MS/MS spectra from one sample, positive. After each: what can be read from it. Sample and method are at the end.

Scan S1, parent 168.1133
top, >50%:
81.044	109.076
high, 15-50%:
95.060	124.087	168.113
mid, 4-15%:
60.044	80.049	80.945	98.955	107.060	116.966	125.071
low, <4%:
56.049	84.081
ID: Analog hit: Histidinol | NC(CO)Cc1cnc[nH]1 | [M+H]+ | delta +26.0157 | +C2H2. Likely C8H13N3O, observed as [M+H]+. Most simply C2H2 more (two carbons and a double bond), position undetermined. Treat the relationship as a lead only. tR 0.7 min.
Peak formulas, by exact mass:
56.049 = C3H6N+
60.044 = C2H6NO+
80.049 = C5H6N+ (loss of C3H8N2O)
81.044 = C4H5N2+ (loss of C4H9NO)
95.060 = C5H7N2+ (loss of C3H7NO)
107.060 = C6H7N2+ (loss of C2H7NO)
109.076 = C6H9N2+ (loss of C2H5NO)
124.087 = C6H10N3+ (loss of C2H4O)
125.071 = C6H9N2O+ (loss of C2H5N)
168.113 = precursor

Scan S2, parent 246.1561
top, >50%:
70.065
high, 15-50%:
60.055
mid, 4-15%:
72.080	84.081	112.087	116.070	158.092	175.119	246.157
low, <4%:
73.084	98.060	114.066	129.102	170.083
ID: Level 3: related to the [M+H]+ ion of 2-(2-amino-5-carbamimidamidopentanamido)-3-methylpentanoic acid, CCC(C)C(NC(=O)C(N)CCCN=C(N)N)C(=O)O, with -C3H6 (-42.0470 Da). So [M+H]+ of C9H19N5O3. The formula is firmer than the structure. tR 0.7 min.
Peak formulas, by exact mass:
70.065 = C4H8N+
72.080 = C4H10N+
84.081 = C5H10N+
98.060 = C5H8NO+
112.087 = C5H10N3+
114.066 = C4H8N3O+
116.070 = C5H10NO2+
129.102 = C6H13N2O+
158.092 = C6H12N3O2+ (loss of C3H8N2O)
175.119 = C6H15N4O2+ (loss of C3H5NO)
246.157 = precursor

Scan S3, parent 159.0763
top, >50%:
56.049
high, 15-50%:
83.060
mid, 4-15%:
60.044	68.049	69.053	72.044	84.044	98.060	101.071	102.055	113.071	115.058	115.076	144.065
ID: Composition C6H11N2O3+; not identified further. Estimated probability 0.99. tR 0.8 min.
Peak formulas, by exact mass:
56.049 = C3H6N+
60.044 = C2H6NO+ (loss of C4H5NO2)
68.049 = C4H6N+ (loss of C2H5NO3)
72.044 = C3H6NO+ (loss of C3H5NO2)
83.060 = C4H7N2+ (loss of C2H4O3)
84.044 = C4H6NO+ (loss of C2H5NO2)
98.060 = C5H8NO+ (loss of CH3NO2)
101.071 = C4H9N2O+ (loss of C2H2O2)
102.055 = C4H8NO2+ (loss of C2H3NO)
113.071 = C5H9N2O+ (loss of CH2O2)

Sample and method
Source: Amycolatopsis japonicum
Instrument: Orbitrap ID-X
Preparation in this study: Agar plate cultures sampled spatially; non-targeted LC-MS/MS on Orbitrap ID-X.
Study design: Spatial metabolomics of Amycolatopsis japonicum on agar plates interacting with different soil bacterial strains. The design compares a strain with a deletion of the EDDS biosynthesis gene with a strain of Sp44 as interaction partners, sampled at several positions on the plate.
Setting: agar plate
Genotype: EDDS gene deletion mutant
Data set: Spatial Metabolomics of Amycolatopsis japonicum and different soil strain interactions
